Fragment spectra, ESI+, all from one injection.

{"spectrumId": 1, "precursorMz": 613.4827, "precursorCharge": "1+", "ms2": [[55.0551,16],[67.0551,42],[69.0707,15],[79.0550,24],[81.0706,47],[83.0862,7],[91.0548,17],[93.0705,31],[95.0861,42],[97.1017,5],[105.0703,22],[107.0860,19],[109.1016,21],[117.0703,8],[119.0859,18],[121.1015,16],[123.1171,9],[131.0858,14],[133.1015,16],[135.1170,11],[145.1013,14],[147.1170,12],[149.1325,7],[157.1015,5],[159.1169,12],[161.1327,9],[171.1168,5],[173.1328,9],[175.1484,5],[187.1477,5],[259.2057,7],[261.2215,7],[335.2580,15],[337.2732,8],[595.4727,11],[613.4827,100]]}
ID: C39H65O5+; most likely C39H64O5 as [M+H]+. No structure assigned. CE 27.5.
Peaks: m/z 613.4827 precursor; m/z 595.4727 C39H63O4+ (loss of H2O); m/z 337.2732 C21H37O3+; m/z 335.2580 C21H35O3+; m/z 261.2215 C18H29O+; m/z 259.2057 C18H27O+; m/z 187.1477 C14H19+; m/z 175.1484 C13H19+; m/z 173.1328 C13H17+; m/z 171.1168 C13H15+; m/z 161.1327 C12H17+; m/z 159.1169 C12H15+; m/z 157.1015 C12H13+; m/z 149.1325 C11H17+; m/z 147.1170 C11H15+; m/z 145.1013 C11H13+; m/z 135.1170 C10H15+; m/z 133.1015 C10H13+; m/z 131.0858 C10H11+; m/z 123.1171 C9H15+; m/z 121.1015 C9H13+; m/z 119.0859 C9H11+; m/z 117.0703 C9H9+; m/z 109.1016 C8H13+; m/z 107.0860 C8H11+; m/z 105.0703 C8H9+; m/z 97.1017 C7H13+; m/z 95.0861 C7H11+; m/z 93.0705 C7H9+; m/z 91.0548 C7H7+; m/z 83.0862 C6H11+; m/z 81.0706 C6H9+; m/z 79.0550 C6H7+; m/z 69.0707 C5H9+; m/z 67.0551 C5H7+; m/z 55.0551 C4H7+

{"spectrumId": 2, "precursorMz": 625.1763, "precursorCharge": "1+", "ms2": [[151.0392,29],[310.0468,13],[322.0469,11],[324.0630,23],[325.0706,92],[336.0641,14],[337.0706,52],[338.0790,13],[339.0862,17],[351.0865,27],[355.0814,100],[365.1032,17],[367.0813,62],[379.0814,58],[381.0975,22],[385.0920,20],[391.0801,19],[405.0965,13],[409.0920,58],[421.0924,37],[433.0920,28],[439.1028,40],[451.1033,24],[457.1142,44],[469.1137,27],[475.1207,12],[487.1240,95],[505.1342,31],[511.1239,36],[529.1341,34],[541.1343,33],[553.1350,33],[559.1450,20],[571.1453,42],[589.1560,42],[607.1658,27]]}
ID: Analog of 5,7-dihydroxy-2-phenyl-6,8-bis[3,4,5-trihydroxy-6-(hydroxymethyl)oxan-2-yl]chromen-4-one (O=c1cc(-c2ccccc2)oc2c(C3OC(CO)C(O)C(O)C3O)c(O)c(C3OC(CO)C(O)C(O)C3O)c(O)c12); mass difference +46.0055, +CH2O2. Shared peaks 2, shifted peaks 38. So [M+H]+ of C28H32O16. CE 27.5.
Peaks: m/z 607.1658 C28H31O15+ (loss of H2O); m/z 589.1560 C28H29O14+ (loss of 2 H2O); m/z 571.1453 C28H27O13+ (loss of 3 H2O); m/z 559.1450 C27H27O13+ (loss of CH6O3); m/z 553.1350 C28H25O12+ (loss of H8O4); m/z 541.1343 C27H25O12+ (loss of CH8O4); m/z 529.1341 C26H25O12+ (loss of C2H8O4); m/z 511.1239 C26H23O11+ (loss of C2H10O5); m/z 505.1342 C24H25O12+ (loss of C4H8O4); m/z 487.1240 C24H23O11+ (loss of C4H10O5); m/z 457.1142 C23H21O10+ (loss of C5H12O6); m/z 385.0920 C20H17O8+; m/z 381.0975 C21H17O7+; m/z 367.0813 C20H15O7+; m/z 365.1032 C21H17O6+; m/z 355.0814 C19H15O7+; m/z 351.0865 C20H15O6+; m/z 339.0862 C19H15O6+; m/z 338.0790 C19H14O6+•; m/z 337.0706 C19H13O6+; m/z 325.0706 C18H13O6+; m/z 324.0630 C18H12O6+•; m/z 151.0392 C8H7O3+

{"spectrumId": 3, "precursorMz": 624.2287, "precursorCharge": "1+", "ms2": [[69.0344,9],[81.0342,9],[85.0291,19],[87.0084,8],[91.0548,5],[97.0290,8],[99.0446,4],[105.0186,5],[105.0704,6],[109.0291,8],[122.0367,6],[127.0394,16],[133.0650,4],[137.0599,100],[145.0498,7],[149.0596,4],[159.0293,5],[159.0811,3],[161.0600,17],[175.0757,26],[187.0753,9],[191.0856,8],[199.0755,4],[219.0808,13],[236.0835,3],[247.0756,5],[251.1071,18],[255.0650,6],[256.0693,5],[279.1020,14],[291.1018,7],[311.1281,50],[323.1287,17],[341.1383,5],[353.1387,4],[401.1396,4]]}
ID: C29H38NO14+; most likely C29H34O14 as [M+NH4]+. No structure assigned. CE 27.5.
Peaks: m/z 353.1387 C21H21O5+; m/z 341.1383 C20H21O5+; m/z 323.1287 C20H19O4+; m/z 311.1281 C19H19O4+; m/z 291.1018 C19H15O3+; m/z 279.1020 C18H15O3+; m/z 255.0650 C15H11O4+; m/z 251.1071 C17H15O2+; m/z 247.0756 C17H11O2+; m/z 219.0808 C16H11O+; m/z 199.0755 C13H11O2+; m/z 191.0856 C15H11+; m/z 187.0753 C12H11O2+; m/z 175.0757 C11H11O2+; m/z 161.0600 C10H9O2+; m/z 159.0293 C6H7O5+; m/z 145.0498 C6H9O4+; m/z 137.0599 C8H9O2+; m/z 127.0394 C6H7O3+; m/z 109.0291 C6H5O2+; m/z 105.0704 C8H9+; m/z 105.0186 C3H5O4+; m/z 97.0290 C5H5O2+; m/z 91.0548 C7H7+; m/z 87.0084 C3H3O3+; m/z 85.0291 C4H5O2+; m/z 81.0342 C5H5O+; m/z 69.0344 C4H5O+

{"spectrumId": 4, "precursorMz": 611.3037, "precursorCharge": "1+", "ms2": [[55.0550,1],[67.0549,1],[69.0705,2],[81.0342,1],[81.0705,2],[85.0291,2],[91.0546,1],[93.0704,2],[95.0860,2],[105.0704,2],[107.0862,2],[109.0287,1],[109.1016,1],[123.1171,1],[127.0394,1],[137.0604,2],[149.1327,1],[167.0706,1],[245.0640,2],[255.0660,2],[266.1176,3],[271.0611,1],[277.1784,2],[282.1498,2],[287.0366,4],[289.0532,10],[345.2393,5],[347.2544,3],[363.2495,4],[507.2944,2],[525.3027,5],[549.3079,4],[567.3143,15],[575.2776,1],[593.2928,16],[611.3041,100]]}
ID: C29H48NaO12+; most likely C29H48O12 as [M+Na]+. No structure assigned. CE 27.5.
Peaks: m/z 611.3041 precursor; m/z 593.2928 C29H46NaO11+ (loss of H2O); m/z 567.3143 C28H48NaO10+ (loss of CO2); m/z 525.3027 C26H46NaO9+ (loss of C3H2O3); m/z 363.2495 C20H36NaO4+; m/z 345.2393 C20H34NaO3+; m/z 289.0532 C9H14NaO9+; m/z 287.0366 C9H12NaO9+; m/z 277.1784 C15H26NaO3+; m/z 271.0611 C15H11O5+; m/z 255.0660 C15H11O4+; m/z 245.0640 C8H14NaO7+; m/z 167.0706 C9H11O3+; m/z 149.1327 C11H17+; m/z 137.0604 C8H9O2+; m/z 127.0394 C6H7O3+; m/z 123.1171 C9H15+; m/z 109.1016 C8H13+; m/z 109.0287 C6H5O2+; m/z 107.0862 C8H11+; m/z 105.0704 C8H9+; m/z 95.0860 C7H11+; m/z 93.0704 C7H9+; m/z 91.0546 C7H7+; m/z 85.0291 C4H5O2+; m/z 81.0705 C6H9+; m/z 81.0342 C5H5O+; m/z 69.0705 C5H9+; m/z 67.0549 C5H7+; m/z 55.0550 C4H7+

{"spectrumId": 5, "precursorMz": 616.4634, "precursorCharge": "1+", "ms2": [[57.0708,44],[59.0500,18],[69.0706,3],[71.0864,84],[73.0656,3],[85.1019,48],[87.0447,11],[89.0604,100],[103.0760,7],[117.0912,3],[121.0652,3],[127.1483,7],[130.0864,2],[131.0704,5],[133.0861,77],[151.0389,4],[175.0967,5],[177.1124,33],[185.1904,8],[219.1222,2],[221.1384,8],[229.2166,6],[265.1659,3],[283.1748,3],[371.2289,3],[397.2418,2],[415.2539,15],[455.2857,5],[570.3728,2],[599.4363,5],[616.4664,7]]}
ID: C30H66NO11+; most likely C30H62O11 as [M+NH4]+. No structure assigned. CE 27.5.
Peaks: m/z 616.4664 precursor; m/z 599.4363 C30H63O11+ (loss of NH3); m/z 415.2539 C18H39O10+; m/z 229.2166 C14H29O2+; m/z 221.1384 C10H21O5+; m/z 185.1904 C12H25O+; m/z 177.1124 C8H17O4+; m/z 175.0967 C8H15O4+; m/z 133.0861 C6H13O3+; m/z 131.0704 C6H11O3+; m/z 127.1483 C9H19+; m/z 103.0760 C5H11O2+; m/z 89.0604 C4H9O2+; m/z 87.0447 C4H7O2+; m/z 85.1019 C6H13+; m/z 71.0864 C5H11+; m/z 59.0500 C3H7O+; m/z 57.0708 C4H9+
Possible structures for C30H62O11 [M+NH4]+ (probability): CCCCCCCCCCOCCOCCOCCOCCOCCOCCOCCOCCOCCOCCO, p=0.46; not listed, p=0.54

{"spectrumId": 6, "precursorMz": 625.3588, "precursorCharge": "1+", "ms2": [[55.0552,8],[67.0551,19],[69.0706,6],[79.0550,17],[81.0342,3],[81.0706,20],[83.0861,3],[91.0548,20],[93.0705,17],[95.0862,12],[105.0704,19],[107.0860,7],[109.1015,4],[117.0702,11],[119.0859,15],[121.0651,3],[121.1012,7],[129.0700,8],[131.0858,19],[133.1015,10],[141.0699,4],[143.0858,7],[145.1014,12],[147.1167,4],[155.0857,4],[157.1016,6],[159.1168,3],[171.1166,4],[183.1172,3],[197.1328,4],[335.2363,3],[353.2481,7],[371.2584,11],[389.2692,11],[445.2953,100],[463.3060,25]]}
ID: Composition C33H53O11+; not identified further. CE 27.5.
Peaks: m/z 463.3060 C27H43O6+ (loss of C6H10O5); m/z 445.2953 C27H41O5+ (loss of C6H12O6); m/z 389.2692 C24H37O4+; m/z 371.2584 C24H35O3+; m/z 353.2481 C24H33O2+; m/z 171.1166 C13H15+; m/z 157.1016 C12H13+; m/z 155.0857 C12H11+; m/z 145.1014 C11H13+; m/z 143.0858 C11H11+; m/z 133.1015 C10H13+; m/z 131.0858 C10H11+; m/z 129.0700 C10H9+; m/z 121.1012 C9H13+; m/z 119.0859 C9H11+; m/z 117.0702 C9H9+; m/z 109.1015 C8H13+; m/z 107.0860 C8H11+; m/z 105.0704 C8H9+; m/z 95.0862 C7H11+; m/z 93.0705 C7H9+; m/z 91.0548 C7H7+; m/z 81.0706 C6H9+; m/z 79.0550 C6H7+; m/z 69.0706 C5H9+; m/z 67.0551 C5H7+; m/z 55.0552 C4H7+

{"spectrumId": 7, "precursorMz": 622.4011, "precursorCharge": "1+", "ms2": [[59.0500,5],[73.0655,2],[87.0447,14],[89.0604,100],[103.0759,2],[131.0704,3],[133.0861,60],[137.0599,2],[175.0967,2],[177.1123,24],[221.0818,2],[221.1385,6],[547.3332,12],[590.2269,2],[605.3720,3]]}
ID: C27H60NO14+; most likely C27H56O14 as [M+NH4]+. No structure assigned. CE 27.5.
Peaks: m/z 547.3332 C24H51O13+ (loss of C3H9NO); m/z 221.1385 C10H21O5+; m/z 177.1123 C8H17O4+; m/z 133.0861 C6H13O3+; m/z 89.0604 C4H9O2+; m/z 87.0447 C4H7O2+; m/z 59.0500 C3H7O+
Possible structures for C27H56O14 [M+NH4]+ (probability): COCCOCCOCCOCCOCCOCCOCCOCCOCCOCCOCCOCCOCCO, p=0.30; CC(O)COCCOCCOCCOCCOCCOCCOCCOCCOCCOCCOCCOCCO (in silico), p=0.04; not listed, p=0.66

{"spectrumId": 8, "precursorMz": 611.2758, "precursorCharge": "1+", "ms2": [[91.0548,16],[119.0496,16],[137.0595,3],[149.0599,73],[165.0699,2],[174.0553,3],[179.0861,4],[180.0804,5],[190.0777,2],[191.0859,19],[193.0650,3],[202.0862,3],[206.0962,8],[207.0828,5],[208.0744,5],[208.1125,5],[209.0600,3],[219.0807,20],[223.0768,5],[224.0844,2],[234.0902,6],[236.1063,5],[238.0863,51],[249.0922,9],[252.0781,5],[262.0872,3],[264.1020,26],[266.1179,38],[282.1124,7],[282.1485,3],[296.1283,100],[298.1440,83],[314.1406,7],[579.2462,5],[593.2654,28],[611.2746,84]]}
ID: C36H39N2O7+; most likely C36H38N2O7 as [M+H]+. No structure assigned. CE 27.5.
Peaks: m/z 611.2746 precursor; m/z 593.2654 C36H37N2O6+ (loss of H2O); m/z 298.1440 C18H20NO3+; m/z 296.1283 C18H18NO3+; m/z 282.1124 C17H16NO3+; m/z 266.1179 C17H16NO2+; m/z 264.1020 C17H14NO2+; m/z 249.0922 C17H13O2+; m/z 238.0863 C15H12NO2+; m/z 236.1063 C16H14NO+; m/z 219.0807 C16H11O+; m/z 208.1125 C15H14N+; m/z 206.0962 C15H12N+; m/z 191.0859 C15H11+; m/z 180.0804 C13H10N+; m/z 149.0599 C9H9O2+; m/z 119.0496 C8H7O+; m/z 91.0548 C7H7+

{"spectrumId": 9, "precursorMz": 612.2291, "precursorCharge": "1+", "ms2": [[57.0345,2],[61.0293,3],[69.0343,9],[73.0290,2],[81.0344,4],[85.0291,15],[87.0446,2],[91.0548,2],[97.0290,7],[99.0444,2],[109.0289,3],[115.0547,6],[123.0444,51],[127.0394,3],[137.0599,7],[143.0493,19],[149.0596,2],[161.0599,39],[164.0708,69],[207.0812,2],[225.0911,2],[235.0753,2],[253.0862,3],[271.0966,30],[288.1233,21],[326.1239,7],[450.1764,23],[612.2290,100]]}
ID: C28H38NO14+; most likely C28H37NO14 as [M+H]+. No structure assigned. CE 27.5.
Peaks: m/z 612.2290 precursor; m/z 450.1764 C22H28NO9+ (loss of C6H10O5); m/z 326.1239 C15H20NO7+; m/z 288.1233 C16H18NO4+; m/z 271.0966 C16H15O4+; m/z 253.0862 C16H13O3+; m/z 164.0708 C9H10NO2+; m/z 161.0599 C10H9O2+; m/z 143.0493 C10H7O+; m/z 137.0599 C8H9O2+; m/z 127.0394 C6H7O3+; m/z 123.0444 C7H7O2+; m/z 115.0547 C9H7+; m/z 97.0290 C5H5O2+; m/z 85.0291 C4H5O2+; m/z 81.0344 C5H5O+; m/z 69.0343 C4H5O+; m/z 61.0293 C2H5O2+

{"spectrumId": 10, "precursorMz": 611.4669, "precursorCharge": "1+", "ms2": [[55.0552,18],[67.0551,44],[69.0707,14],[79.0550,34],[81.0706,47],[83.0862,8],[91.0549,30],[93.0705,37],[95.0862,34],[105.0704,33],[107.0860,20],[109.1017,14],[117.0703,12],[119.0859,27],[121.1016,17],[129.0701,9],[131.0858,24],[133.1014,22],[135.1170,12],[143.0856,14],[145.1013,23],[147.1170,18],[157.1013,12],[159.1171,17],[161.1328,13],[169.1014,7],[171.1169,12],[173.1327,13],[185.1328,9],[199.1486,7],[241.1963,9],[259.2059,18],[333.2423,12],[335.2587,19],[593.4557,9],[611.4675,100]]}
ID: Composition C39H63O5+; not identified further. CE 27.5.
Peaks: m/z 611.4675 precursor; m/z 593.4557 C39H61O4+ (loss of H2O); m/z 335.2587 C21H35O3+; m/z 333.2423 C21H33O3+; m/z 259.2059 C18H27O+; m/z 241.1963 C18H25+; m/z 199.1486 C15H19+; m/z 185.1328 C14H17+; m/z 173.1327 C13H17+; m/z 171.1169 C13H15+; m/z 169.1014 C13H13+; m/z 161.1328 C12H17+; m/z 159.1171 C12H15+; m/z 157.1013 C12H13+; m/z 147.1170 C11H15+; m/z 145.1013 C11H13+; m/z 143.0856 C11H11+; m/z 135.1170 C10H15+; m/z 133.1014 C10H13+; m/z 131.0858 C10H11+; m/z 129.0701 C10H9+; m/z 121.1016 C9H13+; m/z 119.0859 C9H11+; m/z 117.0703 C9H9+; m/z 109.1017 C8H13+; m/z 107.0860 C8H11+; m/z 105.0704 C8H9+; m/z 95.0862 C7H11+; m/z 93.0705 C7H9+; m/z 91.0549 C7H7+; m/z 83.0862 C6H11+; m/z 81.0706 C6H9+; m/z 79.0550 C6H7+; m/z 69.0707 C5H9+; m/z 67.0551 C5H7+; m/z 55.0552 C4H7+

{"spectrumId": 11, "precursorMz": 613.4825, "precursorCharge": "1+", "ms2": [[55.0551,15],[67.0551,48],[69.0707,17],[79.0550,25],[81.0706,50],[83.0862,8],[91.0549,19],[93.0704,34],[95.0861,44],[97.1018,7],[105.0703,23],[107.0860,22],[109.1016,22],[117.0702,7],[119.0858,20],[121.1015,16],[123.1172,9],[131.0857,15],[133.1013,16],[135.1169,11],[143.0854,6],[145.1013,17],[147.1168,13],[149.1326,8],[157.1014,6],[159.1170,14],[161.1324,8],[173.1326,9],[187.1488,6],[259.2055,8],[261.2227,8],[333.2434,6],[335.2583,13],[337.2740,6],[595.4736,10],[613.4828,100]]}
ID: C39H65O5+; most likely C39H64O5 as [M+H]+. No structure assigned. Class: Glycerolipids. CE 27.5.
Peaks: m/z 613.4828 precursor; m/z 595.4736 C39H63O4+ (loss of H2O); m/z 337.2740 C21H37O3+; m/z 335.2583 C21H35O3+; m/z 333.2434 C21H33O3+; m/z 261.2227 C18H29O+; m/z 259.2055 C18H27O+; m/z 187.1488 C14H19+; m/z 173.1326 C13H17+; m/z 161.1324 C12H17+; m/z 159.1170 C12H15+; m/z 157.1014 C12H13+; m/z 149.1326 C11H17+; m/z 147.1168 C11H15+; m/z 145.1013 C11H13+; m/z 143.0854 C11H11+; m/z 135.1169 C10H15+; m/z 133.1013 C10H13+; m/z 131.0857 C10H11+; m/z 123.1172 C9H15+; m/z 121.1015 C9H13+; m/z 119.0858 C9H11+; m/z 117.0702 C9H9+; m/z 109.1016 C8H13+; m/z 107.0860 C8H11+; m/z 105.0703 C8H9+; m/z 97.1018 C7H13+; m/z 95.0861 C7H11+; m/z 93.0704 C7H9+; m/z 91.0549 C7H7+; m/z 83.0862 C6H11+; m/z 81.0706 C6H9+; m/z 79.0550 C6H7+; m/z 69.0707 C5H9+; m/z 67.0551 C5H7+; m/z 55.0551 C4H7+

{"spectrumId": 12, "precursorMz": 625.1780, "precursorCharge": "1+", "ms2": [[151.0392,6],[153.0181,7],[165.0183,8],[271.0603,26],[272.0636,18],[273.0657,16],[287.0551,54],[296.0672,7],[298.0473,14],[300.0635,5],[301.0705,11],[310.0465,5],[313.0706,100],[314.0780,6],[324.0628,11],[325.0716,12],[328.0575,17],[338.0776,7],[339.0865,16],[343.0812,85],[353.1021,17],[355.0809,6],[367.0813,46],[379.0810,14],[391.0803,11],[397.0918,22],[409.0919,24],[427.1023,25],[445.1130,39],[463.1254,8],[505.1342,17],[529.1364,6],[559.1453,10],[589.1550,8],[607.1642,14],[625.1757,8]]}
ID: Composition C28H33O16+; not identified further. CE 27.5.
Peaks: m/z 625.1757 precursor; m/z 607.1642 C28H31O15+ (loss of H2O); m/z 589.1550 C28H29O14+ (loss of 2 H2O); m/z 559.1453 C27H27O13+ (loss of CH6O3); m/z 529.1364 C26H25O12+ (loss of C2H8O4); m/z 505.1342 C24H25O12+ (loss of C4H8O4); m/z 463.1254 C22H23O11+ (loss of C6H10O5); m/z 445.1130 C22H21O10+ (loss of C6H12O6); m/z 427.1023 C22H19O9+ (loss of C6H14O7); m/z 397.0918 C21H17O8+; m/z 367.0813 C20H15O7+; m/z 355.0809 C19H15O7+; m/z 353.1021 C20H17O6+; m/z 343.0812 C18H15O7+; m/z 339.0865 C19H15O6+; m/z 328.0575 C17H12O7+•; m/z 325.0716 C18H13O6+; m/z 324.0628 C18H12O6+•; m/z 313.0706 C17H13O6+; m/z 301.0705 C16H13O6+; m/z 298.0473 C16H10O6+•; m/z 287.0551 C15H11O6+; m/z 271.0603 C15H11O5+; m/z 165.0183 C8H5O4+; m/z 153.0181 C7H5O4+; m/z 151.0392 C8H7O3+

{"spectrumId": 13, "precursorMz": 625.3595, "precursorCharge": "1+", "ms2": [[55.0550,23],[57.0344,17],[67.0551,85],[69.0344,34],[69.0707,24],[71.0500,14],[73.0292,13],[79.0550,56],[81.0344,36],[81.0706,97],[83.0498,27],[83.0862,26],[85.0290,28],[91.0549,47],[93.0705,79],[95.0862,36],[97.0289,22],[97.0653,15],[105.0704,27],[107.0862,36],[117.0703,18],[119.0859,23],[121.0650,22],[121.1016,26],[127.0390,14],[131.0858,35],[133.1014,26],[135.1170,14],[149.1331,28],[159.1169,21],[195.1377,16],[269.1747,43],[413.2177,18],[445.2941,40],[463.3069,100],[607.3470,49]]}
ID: Composition C33H53O11+; not identified further. CE 27.5.
Peaks: m/z 607.3470 C33H51O10+ (loss of H2O); m/z 463.3069 C27H43O6+ (loss of C6H10O5); m/z 445.2941 C27H41O5+ (loss of C6H12O6); m/z 413.2177 C21H33O8+; m/z 269.1747 C15H25O4+; m/z 195.1377 C12H19O2+; m/z 159.1169 C12H15+; m/z 149.1331 C11H17+; m/z 135.1170 C10H15+; m/z 133.1014 C10H13+; m/z 131.0858 C10H11+; m/z 127.0390 C6H7O3+; m/z 121.1016 C9H13+; m/z 121.0650 C8H9O+; m/z 119.0859 C9H11+; m/z 117.0703 C9H9+; m/z 107.0862 C8H11+; m/z 105.0704 C8H9+; m/z 97.0653 C6H9O+; m/z 97.0289 C5H5O2+; m/z 95.0862 C7H11+; m/z 93.0705 C7H9+; m/z 91.0549 C7H7+; m/z 85.0290 C4H5O2+; m/z 83.0862 C6H11+; m/z 83.0498 C5H7O+; m/z 81.0706 C6H9+; m/z 81.0344 C5H5O+; m/z 79.0550 C6H7+; m/z 73.0292 C3H5O2+; m/z 71.0500 C4H7O+; m/z 69.0707 C5H9+; m/z 69.0344 C4H5O+; m/z 67.0551 C5H7+; m/z 57.0344 C3H5O+; m/z 55.0550 C4H7+

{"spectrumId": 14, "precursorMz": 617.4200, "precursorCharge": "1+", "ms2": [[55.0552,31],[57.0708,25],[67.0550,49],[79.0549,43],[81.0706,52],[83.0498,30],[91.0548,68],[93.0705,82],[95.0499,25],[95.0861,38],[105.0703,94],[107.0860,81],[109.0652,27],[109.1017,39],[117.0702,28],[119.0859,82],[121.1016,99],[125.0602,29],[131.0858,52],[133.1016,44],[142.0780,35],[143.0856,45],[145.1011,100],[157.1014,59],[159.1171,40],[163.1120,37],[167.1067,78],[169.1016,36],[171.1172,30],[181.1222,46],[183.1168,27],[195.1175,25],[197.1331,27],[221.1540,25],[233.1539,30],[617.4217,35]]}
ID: Tentative composition C40H57O5+. CE 27.5.
Peaks: m/z 617.4217 precursor; m/z 233.1539 C15H21O2+; m/z 221.1540 C14H21O2+; m/z 197.1331 C15H17+; m/z 195.1175 C15H15+; m/z 183.1168 C14H15+; m/z 181.1222 C11H17O2+; m/z 171.1172 C13H15+; m/z 169.1016 C13H13+; m/z 167.1067 C10H15O2+; m/z 163.1120 C11H15O+; m/z 159.1171 C12H15+; m/z 157.1014 C12H13+; m/z 145.1011 C11H13+; m/z 143.0856 C11H11+; m/z 142.0780 C11H10+•; m/z 133.1016 C10H13+; m/z 131.0858 C10H11+; m/z 125.0602 C7H9O2+; m/z 121.1016 C9H13+; m/z 119.0859 C9H11+; m/z 117.0702 C9H9+; m/z 109.1017 C8H13+; m/z 109.0652 C7H9O+; m/z 107.0860 C8H11+; m/z 105.0703 C8H9+; m/z 95.0861 C7H11+; m/z 95.0499 C6H7O+; m/z 93.0705 C7H9+; m/z 91.0548 C7H7+; m/z 83.0498 C5H7O+; m/z 81.0706 C6H9+; m/z 79.0549 C6H7+; m/z 67.0550 C5H7+; m/z 57.0708 C4H9+; m/z 55.0552 C4H7+

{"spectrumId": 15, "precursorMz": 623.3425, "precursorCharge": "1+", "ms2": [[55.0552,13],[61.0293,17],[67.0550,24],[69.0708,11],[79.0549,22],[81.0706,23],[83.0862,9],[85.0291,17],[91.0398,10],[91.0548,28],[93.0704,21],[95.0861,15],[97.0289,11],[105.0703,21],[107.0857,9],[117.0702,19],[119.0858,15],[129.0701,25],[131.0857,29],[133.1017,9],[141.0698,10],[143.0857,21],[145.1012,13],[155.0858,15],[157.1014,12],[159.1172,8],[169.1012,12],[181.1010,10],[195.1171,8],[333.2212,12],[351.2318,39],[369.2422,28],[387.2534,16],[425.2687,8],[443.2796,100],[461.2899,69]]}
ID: Composition C33H51O11+; not identified further. CE 27.5.
Peaks: m/z 461.2899 C27H41O6+ (loss of C6H10O5); m/z 443.2796 C27H39O5+ (loss of C6H12O6); m/z 425.2687 C27H37O4+ (loss of C6H14O7); m/z 387.2534 C24H35O4+; m/z 369.2422 C24H33O3+; m/z 351.2318 C24H31O2+; m/z 333.2212 C24H29O+; m/z 195.1171 C15H15+; m/z 181.1010 C14H13+; m/z 169.1012 C13H13+; m/z 159.1172 C12H15+; m/z 157.1014 C12H13+; m/z 155.0858 C12H11+; m/z 145.1012 C11H13+; m/z 143.0857 C11H11+; m/z 141.0698 C11H9+; m/z 133.1017 C10H13+; m/z 131.0857 C10H11+; m/z 129.0701 C10H9+; m/z 119.0858 C9H11+; m/z 117.0702 C9H9+; m/z 107.0857 C8H11+; m/z 105.0703 C8H9+; m/z 97.0289 C5H5O2+; m/z 95.0861 C7H11+; m/z 93.0704 C7H9+; m/z 91.0548 C7H7+; m/z 91.0398 C3H7O3+; m/z 85.0291 C4H5O2+; m/z 83.0862 C6H11+; m/z 81.0706 C6H9+; m/z 79.0549 C6H7+; m/z 69.0708 C5H9+; m/z 67.0550 C5H7+; m/z 61.0293 C2H5O2+; m/z 55.0552 C4H7+

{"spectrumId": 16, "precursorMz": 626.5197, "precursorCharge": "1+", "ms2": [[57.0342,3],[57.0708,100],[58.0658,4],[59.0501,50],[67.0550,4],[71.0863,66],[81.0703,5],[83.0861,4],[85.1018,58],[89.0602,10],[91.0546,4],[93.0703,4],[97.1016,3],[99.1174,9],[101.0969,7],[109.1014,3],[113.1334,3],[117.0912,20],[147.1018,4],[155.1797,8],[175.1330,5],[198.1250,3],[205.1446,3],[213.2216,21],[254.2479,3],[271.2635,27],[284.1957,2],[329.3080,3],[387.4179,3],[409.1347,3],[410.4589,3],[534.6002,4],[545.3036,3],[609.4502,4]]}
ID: C33H72NO9+; most likely C33H68O9 as [M+NH4]+. No structure assigned. CE 27.5.
Peaks: m/z 271.2635 C17H35O2+; m/z 213.2216 C14H29O+; m/z 175.1330 C9H19O3+; m/z 155.1797 C11H23+; m/z 147.1018 C7H15O3+; m/z 117.0912 C6H13O2+; m/z 101.0969 C6H13O+; m/z 99.1174 C7H15+; m/z 93.0703 C7H9+; m/z 85.1018 C6H13+; m/z 83.0861 C6H11+; m/z 81.0703 C6H9+; m/z 71.0863 C5H11+; m/z 67.0550 C5H7+; m/z 59.0501 C3H7O+; m/z 57.0708 C4H9+

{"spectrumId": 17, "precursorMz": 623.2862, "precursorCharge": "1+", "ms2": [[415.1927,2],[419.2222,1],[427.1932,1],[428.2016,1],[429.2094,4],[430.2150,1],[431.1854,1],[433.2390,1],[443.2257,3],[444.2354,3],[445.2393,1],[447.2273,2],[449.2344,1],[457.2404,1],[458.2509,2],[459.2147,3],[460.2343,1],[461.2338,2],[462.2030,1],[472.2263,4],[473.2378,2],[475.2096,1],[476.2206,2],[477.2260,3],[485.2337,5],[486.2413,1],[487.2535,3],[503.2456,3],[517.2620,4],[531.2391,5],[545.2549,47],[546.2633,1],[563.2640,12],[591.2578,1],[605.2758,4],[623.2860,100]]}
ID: C36H39N4O6+; most likely C36H38N4O6 as [M+H]+. No structure assigned. CE 27.5.
Peaks: m/z 623.2860 precursor; m/z 605.2758 C36H37N4O5+ (loss of H2O); m/z 563.2640 C34H35N4O4+ (loss of C2H4O2); m/z 545.2549 C34H33N4O3+ (loss of C2H6O3); m/z 531.2391 C33H31N4O3+ (loss of C3H8O3); m/z 503.2456 C32H31N4O2+ (loss of C4H8O4); m/z 415.1927 C28H23N4+
Possible structures for C36H38N4O6 [M+H]+ (probability): C=Cc1c(C)c2cc3nc(cc4nc(cc5[nH]c(cc1[nH]2)c(C)c5CCC(=O)O)C(CCC(=O)O)=C4C)C(C)=C3C(C)OC(C)=O, p=0.10; C=Cc1c(C)c2cc3nc(cc4nc(cc5[nH]c(cc1[nH]2)c(C)c5C(C)OC(C)=O)C(C)=C4CCC(=O)O)C(CCC(=O)O)=C3C, p=0.05; not listed, p=0.85

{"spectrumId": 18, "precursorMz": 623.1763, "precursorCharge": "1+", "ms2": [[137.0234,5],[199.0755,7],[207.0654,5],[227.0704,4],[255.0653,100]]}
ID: Composition C32H31O13+; not identified further. Class: Isoflavonoids. CE 27.5.
Peaks: m/z 255.0653 C15H11O4+; m/z 207.0654 C11H11O4+; m/z 199.0755 C13H11O2+; m/z 137.0234 C7H5O3+

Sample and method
Study organism: Erythrina variegata
MS platform: Q Exactive
Data set: Reference metabolome of Erythrina variegata, several tissues, redundant spectra removed
